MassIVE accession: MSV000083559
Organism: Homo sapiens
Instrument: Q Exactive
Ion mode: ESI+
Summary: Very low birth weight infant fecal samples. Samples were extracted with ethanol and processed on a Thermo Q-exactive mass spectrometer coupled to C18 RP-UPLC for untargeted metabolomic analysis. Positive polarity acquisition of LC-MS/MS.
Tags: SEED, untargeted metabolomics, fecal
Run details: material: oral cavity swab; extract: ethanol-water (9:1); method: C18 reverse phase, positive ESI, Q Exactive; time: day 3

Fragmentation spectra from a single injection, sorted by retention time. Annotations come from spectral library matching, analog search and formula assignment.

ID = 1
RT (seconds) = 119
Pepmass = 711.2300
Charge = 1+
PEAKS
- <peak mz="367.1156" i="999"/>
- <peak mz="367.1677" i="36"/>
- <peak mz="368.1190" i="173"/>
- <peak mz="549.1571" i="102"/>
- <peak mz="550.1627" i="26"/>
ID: Unassigned.

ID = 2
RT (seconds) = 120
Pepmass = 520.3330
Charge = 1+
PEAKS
- <peak mz="87.0441" i="87"/> C4H7O2+
- <peak mz="89.0598" i="999"/> C4H9O2+ (*CCOCCO)
- <peak mz="90.0631" i="40"/>
- <peak mz="131.0704" i="28"/> C6H11O3+
- <peak mz="133.0860" i="615"/> C6H13O3+ (*CCOCCOCCO)
- <peak mz="134.0895" i="36"/>
- <peak mz="177.1122" i="157"/> C8H17O4+ (*CCOCCOCCOCCO)
- <peak mz="221.1387" i="22"/> C10H21O5+ (*CCOCCOCCOCCOCCO)
- <peak mz="503.3074" i="44"/> C22H47O12+ (NH3 lost)
ID: Level 2: undecaethylene glycol | C22H46O12 | [M+NH4]+ | OCCOCCOCCOCCOCCOCCOCCOCCOCCOCCOCCO Isomers are not excluded.

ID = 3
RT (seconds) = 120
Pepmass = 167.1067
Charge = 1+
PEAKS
- <peak mz="71.0495" i="43"/> C4H7O+ (C6H8O lost)
- <peak mz="79.0544" i="78"/> C6H7+ (C4H8O2 lost)
- <peak mz="81.0700" i="107"/> C6H9+ (C4H6O2 lost)
- <peak mz="84.9598" i="126"/>
- <peak mz="93.0699" i="128"/> C7H9+ (C3H6O2 lost)
- <peak mz="97.0648" i="49"/> C6H9O+ (C4H6O lost)
- <peak mz="105.0700" i="71"/> C8H9+ (C2H6O2 lost)
- <peak mz="107.0855" i="999"/> C8H11+ (C2H4O2 lost)
- <peak mz="108.0888" i="91"/>
- <peak mz="109.0648" i="278"/> C7H9O+ (C3H6O lost)
- <peak mz="121.1012" i="292"/> C9H13+ (CH2O2 lost)
- <peak mz="122.1046" i="32"/>
- <peak mz="125.0962" i="27"/>
- <peak mz="127.0753" i="50"/> C7H11O2+ (C3H4 lost)
- <peak mz="131.0856" i="61"/> C10H11+ (2 H2O lost)
- <peak mz="149.0962" i="940"/> C10H13O+ (H2O lost)
- <peak mz="150.0997" i="114"/>
- <peak mz="167.1068" i="666"/> C10H15O2+ (precursor)
ID: Ion formula C10H15O2+; adduct and structure open.

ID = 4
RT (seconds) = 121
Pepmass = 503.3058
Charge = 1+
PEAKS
- <peak mz="73.0287" i="60"/>
- <peak mz="87.0441" i="106"/> C4H7O2+
- <peak mz="89.0598" i="999"/> C4H9O2+
- <peak mz="90.0629" i="44"/>
- <peak mz="99.0441" i="480"/>
- <peak mz="117.0549" i="53"/>
- <peak mz="131.0703" i="53"/> C6H11O3+
- <peak mz="133.0861" i="613"/> C6H13O3+
- <peak mz="140.0681" i="78"/>
- <peak mz="177.1126" i="115"/> C8H17O4+
- <peak mz="181.0493" i="25"/>
- <peak mz="341.1389" i="26"/>
- <peak mz="447.3497" i="24"/>
ID: C22H46O12, [M+H]+: undecaethylene glycol or an isomer (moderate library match). OCCOCCOCCOCCOCCOCCOCCOCCOCCOCCOCCO

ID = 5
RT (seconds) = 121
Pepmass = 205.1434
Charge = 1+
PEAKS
- <peak mz="81.0701" i="116"/> C6H9+
- <peak mz="95.0856" i="136"/> C7H11+
- <peak mz="97.0649" i="752"/> C6H9O+
- <peak mz="98.0682" i="48"/>
- <peak mz="123.0805" i="168"/> C8H11O+ (C2H10O3 lost)
- <peak mz="141.0911" i="999"/> C8H13O2+ (C2H8O2 lost)
- <peak mz="142.0945" i="95"/>
ID: Likely formula C10H20O4 ([M+H]+, ion C10H21O4+).

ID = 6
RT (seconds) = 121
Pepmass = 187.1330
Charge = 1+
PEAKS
- <peak mz="67.0546" i="50"/> C5H7+
- <peak mz="71.0494" i="44"/> C4H7O+
- <peak mz="81.0701" i="263"/> C6H9+
- <peak mz="85.0649" i="66"/> C5H9O+
- <peak mz="95.0856" i="217"/> C7H11+ (C3H8O3 lost)
- <peak mz="97.0649" i="999"/> C6H9O+ (C4H10O2 lost)
- <peak mz="98.0682" i="67"/>
- <peak mz="99.0805" i="82"/> C6H11O+ (C4H8O2 lost)
- <peak mz="101.0597" i="38"/>
- <peak mz="107.0856" i="36"/>
- <peak mz="108.0888" i="39"/>
- <peak mz="109.0650" i="41"/> C7H9O+ (C3H10O2 lost)
- <peak mz="123.0805" i="249"/> C8H11O+ (C2H8O2 lost)
- <peak mz="127.0755" i="63"/> C7H11O2+ (C3H8O lost)
- <peak mz="133.1012" i="48"/> C10H13+ (3 H2O lost)
- <peak mz="140.1070" i="39"/>
- <peak mz="141.0911" i="937"/> C8H13O2+ (C2H6O lost)
- <peak mz="142.0945" i="86"/>
ID: Ion formula C10H19O3+; adduct and structure open.

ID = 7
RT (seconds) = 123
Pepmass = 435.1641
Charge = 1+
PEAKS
- <peak mz="107.0492" i="176"/> C7H7O+
- <peak mz="145.0645" i="49"/> C10H9O+
- <peak mz="167.0704" i="999"/> C9H11O3+
- <peak mz="168.0738" i="79"/>
- <peak mz="173.0605" i="52"/> C11H9O2+
- <peak mz="181.0497" i="964"/> C9H9O4+
- <peak mz="182.0529" i="90"/>
- <peak mz="187.0755" i="92"/> C12H11O2+
- <peak mz="189.0544" i="48"/> C11H9O3+
- <peak mz="201.0549" i="74"/> C12H9O3+
- <peak mz="205.0861" i="75"/> C12H13O3+
- <peak mz="221.0809" i="96"/> C12H13O4+
- <peak mz="233.0810" i="571"/> C13H13O4+
- <peak mz="234.0846" i="71"/>
- <peak mz="235.0959" i="65"/> C13H15O4+
- <peak mz="263.0920" i="79"/> C14H15O5+
- <peak mz="417.1550" i="197"/> C22H25O8+ (H2O lost)
- <peak mz="418.1590" i="55"/>
ID: Likely formula C22H26O9 ([M+H]+, ion C22H27O9+).
Possible structures for C22H26O9 [M+H]+ (probability): Ciwujiatone, COc1cc(C(=O)C2COC(c3cc(OC)c(O)c(OC)c3)C2CO)cc(OC)c1O, p=45%; COc1cc(C2OCC3C2COC3(O)c2cc(OC)c(O)c(OC)c2)cc(OC)c1O (in silico), p=3%; something else, p=52%

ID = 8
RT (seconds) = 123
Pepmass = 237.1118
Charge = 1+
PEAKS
- <peak mz="71.0494" i="134"/> C4H7O+
- <peak mz="87.0441" i="125"/> C4H7O2+
- <peak mz="95.0492" i="158"/> C6H7O+
- <peak mz="99.0441" i="599"/> C5H7O2+
- <peak mz="109.0649" i="213"/> C7H9O+
- <peak mz="131.0856" i="282"/> C10H11+
- <peak mz="135.0805" i="128"/> C9H11O+
- <peak mz="150.1278" i="118"/>
- <peak mz="159.0805" i="486"/> C11H11O+ (C2H6O3 lost)
- <peak mz="175.0753" i="136"/> C11H11O2+ (C2H6O2 lost)
- <peak mz="187.0755" i="470"/> C12H11O2+ (CH6O2 lost)
- <peak mz="189.0911" i="122"/> C12H13O2+ (CH4O2 lost)
- <peak mz="192.1015" i="154"/>
- <peak mz="207.1018" i="146"/> C12H15O3+ (CH2O lost)
- <peak mz="215.0592" i="286"/>
- <peak mz="219.1019" i="999"/> C13H15O3+ (H2O lost)
- <peak mz="220.1048" i="158"/>
- <peak mz="237.1111" i="420"/> C13H17O4+ (precursor)
ID: Likely formula C13H16O4 ([M+H]+, ion C13H17O4+).
